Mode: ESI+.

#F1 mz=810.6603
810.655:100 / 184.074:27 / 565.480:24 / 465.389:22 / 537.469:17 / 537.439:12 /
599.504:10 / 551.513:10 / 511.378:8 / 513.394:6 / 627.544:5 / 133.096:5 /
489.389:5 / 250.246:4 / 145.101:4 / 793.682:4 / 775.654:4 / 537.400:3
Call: Formula only (level 4): ion C51H88NO6+; adduct uncertain. tR 9.1 min.
Annotated peaks: 145.101 = C11H13+ | 184.074 = C9H12O4+• | 511.378 = C33H51O4+ | 513.394 = C33H53O4+ | 537.439 = C32H59NO5+• | 537.469 = C37H61O2+ | 599.504 = C39H67O4+ | 775.654 = C51H85NO4+• | 810.655 = C51H88NO6+ precursor

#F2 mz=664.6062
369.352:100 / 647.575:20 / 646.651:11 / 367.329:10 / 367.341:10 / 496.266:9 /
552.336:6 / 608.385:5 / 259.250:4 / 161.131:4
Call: Lipid: CE 18:3 (C45H74O2, [M+NH4]+). tR 9.2 min.
Annotated peaks: 369.352 = C27H45+ | 647.575 = C45H75O2+ (loss of NH3)

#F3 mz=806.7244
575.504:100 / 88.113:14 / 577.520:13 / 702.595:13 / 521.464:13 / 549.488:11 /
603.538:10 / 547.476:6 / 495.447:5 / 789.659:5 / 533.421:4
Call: Composition C50H96NO6+; not identified further. Class: Glycerolipids. (p = 0.98). tR 9.2 min.
Annotated peaks: 547.476 = C35H63O4+ | 549.488 = C35H65O4+ | 575.504 = C37H67O4+ | 577.520 = C37H69O4+ | 603.538 = C39H71O4+

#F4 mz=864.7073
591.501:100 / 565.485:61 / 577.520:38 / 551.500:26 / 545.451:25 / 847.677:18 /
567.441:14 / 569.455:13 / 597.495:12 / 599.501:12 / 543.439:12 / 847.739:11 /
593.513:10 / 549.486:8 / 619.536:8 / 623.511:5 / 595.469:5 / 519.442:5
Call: Tentative composition C55H94NO6+. tR 9.4 min.
Annotated peaks: 519.442 = C33H59O4+ | 565.485 = C35H65O5+ | 567.441 = C37H59O4+ | 577.520 = C37H69O4+ | 591.501 = C37H67O5+ | 593.513 = C37H69O5+

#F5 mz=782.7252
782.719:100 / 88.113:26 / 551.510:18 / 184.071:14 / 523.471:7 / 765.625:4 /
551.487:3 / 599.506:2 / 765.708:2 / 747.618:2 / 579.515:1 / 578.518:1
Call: The ion is best explained as C48H96NO6+. tR 9.5 min.
Annotated peaks: 88.113 = C5H14N+ | 523.471 = C33H63O4+ | 782.719 = C48H96NO6+ precursor

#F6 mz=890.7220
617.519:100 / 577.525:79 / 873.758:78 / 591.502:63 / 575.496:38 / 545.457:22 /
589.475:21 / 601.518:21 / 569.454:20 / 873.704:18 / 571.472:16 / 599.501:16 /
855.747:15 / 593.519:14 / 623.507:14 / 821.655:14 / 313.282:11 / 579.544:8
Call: Composition C57H96NO6+; not identified further. Class: Glycerolipids. (p = 0.96). tR 9.6 min.
Annotated peaks: 545.457 = C35H61O4+ | 571.472 = C37H63O4+ | 575.496 = C36H65NO4+• | 577.525 = C40H67NO+• | 589.475 = C36H63NO5+• | 591.502 = C37H67O5+ | 601.518 = C39H69O4+ | 623.507 = C41H67O4+ | 821.655 = C52H87NO6+• | 873.704 = C57H93O6+ (loss of NH3)

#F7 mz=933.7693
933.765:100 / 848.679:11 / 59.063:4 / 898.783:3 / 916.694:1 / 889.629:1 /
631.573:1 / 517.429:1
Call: Composition C59H101N2O6+; not identified further. Another ion of the same compound would help confirm this. (p = 0.97). tR 9.7 min.
Annotated peaks: 848.679 = C54H90NO6+ (loss of C5H11N) | 933.765 = C59H101N2O6+ precursor

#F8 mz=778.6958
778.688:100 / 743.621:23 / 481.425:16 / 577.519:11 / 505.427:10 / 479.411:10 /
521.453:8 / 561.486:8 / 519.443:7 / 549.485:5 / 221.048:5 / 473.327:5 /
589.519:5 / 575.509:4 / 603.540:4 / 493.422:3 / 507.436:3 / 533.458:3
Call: Level 4: C48H92NO6+. tR 9.7 min.
Annotated peaks: 479.411 = C30H55O4+ | 481.425 = C30H57O4+ | 505.427 = C32H57O4+ | 519.443 = C33H59O4+ | 533.458 = C34H61O4+ | 561.486 = C36H65O4+ | 575.509 = C37H67O4+ | 577.519 = C37H69O4+ | 589.519 = C38H69O4+ | 603.540 = C39H71O4+ | 778.688 = C48H92NO6+ precursor

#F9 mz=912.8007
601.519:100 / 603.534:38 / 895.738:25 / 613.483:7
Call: Level 3: TG 55:5 | C58H102O6 | [M+NH4]+. tR 9.8 min.
Annotated peaks: 601.519 = C39H69O4+ | 603.534 = C39H71O4+ | 613.483 = C39H65O5+

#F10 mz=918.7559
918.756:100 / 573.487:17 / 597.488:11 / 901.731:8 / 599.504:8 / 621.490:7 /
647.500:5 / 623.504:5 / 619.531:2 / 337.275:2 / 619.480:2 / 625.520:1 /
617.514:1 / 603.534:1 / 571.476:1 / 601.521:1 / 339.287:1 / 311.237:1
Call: triacylglycerol; TG 56:9; C59H96O6; [M+NH4]+. tR 9.8 min.
Annotated peaks: 311.237 = C22H31O+ | 337.275 = C21H37O3+ | 571.476 = C37H63O4+ | 573.487 = C37H65O4+ | 597.488 = C39H65O4+ | 599.504 = C39H67O4+ | 601.521 = C39H69O4+ | 603.534 = C39H71O4+ | 617.514 = C39H69O5+ | 619.531 = C39H71O5+ | 621.490 = C41H65O4+ | 623.504 = C41H67O4+ | 625.520 = C41H69O4+ | 901.731 = C59H97O6+ (loss of NH3) | 918.756 = C59H100NO6+ precursor

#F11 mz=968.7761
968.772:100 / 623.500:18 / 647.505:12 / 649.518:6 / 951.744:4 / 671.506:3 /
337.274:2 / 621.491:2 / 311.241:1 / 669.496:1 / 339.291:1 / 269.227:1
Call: Level 3: TG 60:12 | C63H98O6 | [M+NH4]+. tR 9.8 min.
Annotated peaks: 269.227 = C20H29+ | 337.274 = C21H37O3+ | 339.291 = C21H39O3+ | 621.491 = C41H65O4+ | 647.505 = C43H67O4+ | 649.518 = C43H69O4+ | 671.506 = C45H67O4+ | 951.744 = C63H99O6+ (loss of NH3) | 968.772 = C63H102NO6+ precursor

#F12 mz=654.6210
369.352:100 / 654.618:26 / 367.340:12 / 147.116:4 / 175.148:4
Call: CE 17:1, C44H76O2, [M+NH4]+; cholesteryl ester by its class-specific fragments. tR 10.8 min.
Annotated peaks: 175.148 = C13H19+ | 369.352 = C27H45+ | 654.618 = C44H80NO2+ precursor

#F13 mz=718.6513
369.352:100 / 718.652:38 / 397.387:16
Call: Fragments are those of a cholesteryl ester. Mass fits CE 22:4, C49H80O2, as [M+NH4]+. tR 10.8 min.
Annotated peaks: 369.352 = C27H45+ | 718.652 = C49H84NO2+ precursor

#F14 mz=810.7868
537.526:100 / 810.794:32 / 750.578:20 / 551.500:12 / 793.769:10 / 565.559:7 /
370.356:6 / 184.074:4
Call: Tentative composition C51H104NO5+. tR 10.9 min.
Annotated peaks: 537.526 = C35H69O3+ | 565.559 = C37H73O3+ | 793.769 = C51H101O5+ (loss of NH3) | 810.794 = C51H104NO5+ precursor

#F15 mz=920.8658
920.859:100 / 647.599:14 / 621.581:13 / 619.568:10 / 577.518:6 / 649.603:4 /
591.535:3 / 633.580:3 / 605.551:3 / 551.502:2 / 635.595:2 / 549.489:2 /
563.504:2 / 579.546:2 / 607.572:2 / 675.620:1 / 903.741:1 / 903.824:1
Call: Level 4: C58H114NO6+. tR 11.1 min.
Annotated peaks: 549.489 = C35H65O4+ | 563.504 = C36H67O4+ | 577.518 = C37H69O4+ | 591.535 = C38H71O4+ | 605.551 = C39H73O4+ | 607.572 = C39H75O4+ | 619.568 = C40H75O4+ | 621.581 = C40H77O4+ | 633.580 = C41H77O4+ | 647.599 = C42H79O4+ | 675.620 = C43H81NO4+• | 920.859 = C58H114NO6+ precursor

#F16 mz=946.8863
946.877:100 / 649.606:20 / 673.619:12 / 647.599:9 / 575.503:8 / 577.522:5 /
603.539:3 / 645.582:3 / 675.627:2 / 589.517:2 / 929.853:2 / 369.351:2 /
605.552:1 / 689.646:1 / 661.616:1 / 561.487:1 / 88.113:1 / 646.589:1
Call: Composition C60H116NO6+; not identified further. Class: Glycerolipids. (p = 1.00). tR 11.2 min.
Annotated peaks: 369.351 = C27H45+ | 561.487 = C36H65O4+ | 575.503 = C37H67O4+ | 577.522 = C37H69O4+ | 603.539 = C39H71O4+ | 605.552 = C39H73O4+ | 645.582 = C42H77O4+ | 647.599 = C42H79O4+ | 661.616 = C43H81O4+ | 673.619 = C44H81O4+ | 675.627 = C44H83O4+ | 689.646 = C45H85O4+ | 929.853 = C60H113O6+ (loss of NH3) | 946.877 = C60H116NO6+ precursor

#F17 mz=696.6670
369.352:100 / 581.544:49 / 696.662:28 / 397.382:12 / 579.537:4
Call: Fragments are those of a cholesteryl ester. Mass fits CE 20:1, C47H82O2, as [M+NH4]+. tR 11.2 min.
Annotated peaks: 369.352 = C27H45+ | 397.382 = C29H49+ | 696.662 = C47H86NO2+ precursor

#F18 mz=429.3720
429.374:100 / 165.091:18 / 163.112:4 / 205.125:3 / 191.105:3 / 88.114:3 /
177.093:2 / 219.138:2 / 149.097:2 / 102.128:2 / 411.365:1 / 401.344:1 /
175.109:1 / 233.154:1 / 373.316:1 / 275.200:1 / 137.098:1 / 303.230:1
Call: Composition C29H49O2+; not identified further. Class: Prenol lipids. (p = 0.99). tR 11.9 min.
Annotated peaks: 149.097 = C10H13O+ | 163.112 = C11H15O+ | 165.091 = C10H13O2+ | 219.138 = C14H19O2+ | 233.154 = C15H21O2+ | 275.200 = C18H27O2+ | 401.344 = C27H45O2+ (loss of C2H4) | 411.365 = C29H47O+ (loss of H2O) | 429.374 = C29H49O2+ precursor
Chance of each structure: Cc1c(C)c2c(c(C)c1O)C=CC(C)(CCCC(C)CCCC(C)CCCC(C)C)O2 as [M+H]+: 0.12 | Tocopherylquinone, CC1=C(C)C(=O)C(CCC(C)(O)CCCC(C)CCCC(C)CCCC(C)C)=C(C)C1=O as [M+H-H2O]+: 0.09 | Cc1c(C)c2c(c(C)c1O)CCC(C)(CCCC(C)CCCC(C)CCCC(C)(C)O)O2 as [M+H-H2O]+: 0.04 | 13-hydroxy-alpha-tocopherol, Cc1c(C)c2c(c(C)c1O)CCC(C)(CCCC(C)CCCC(C)CCCC(C)CO)O2 as [M+H-H2O]+: 0.03 | not listed: 0.72

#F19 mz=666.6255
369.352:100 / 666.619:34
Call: Likely formula C45H76O2 ([M+NH4]+, ion C45H80NO2+). Class: Steroids and steroid derivatives. (p = 0.99). tR 14.0 min.
Annotated peaks: 369.352 = C27H45+ | 666.619 = C45H80NO2+ precursor

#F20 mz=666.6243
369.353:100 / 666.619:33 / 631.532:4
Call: Likely formula C45H76O2 ([M+NH4]+, ion C45H80NO2+). Class: Steroids and steroid derivatives. (p = 0.98). tR 14.5 min.
Annotated peaks: 369.353 = C27H45+ | 666.619 = C45H80NO2+ precursor

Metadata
Method: positive ion mode
Run type: pooled QC
Project: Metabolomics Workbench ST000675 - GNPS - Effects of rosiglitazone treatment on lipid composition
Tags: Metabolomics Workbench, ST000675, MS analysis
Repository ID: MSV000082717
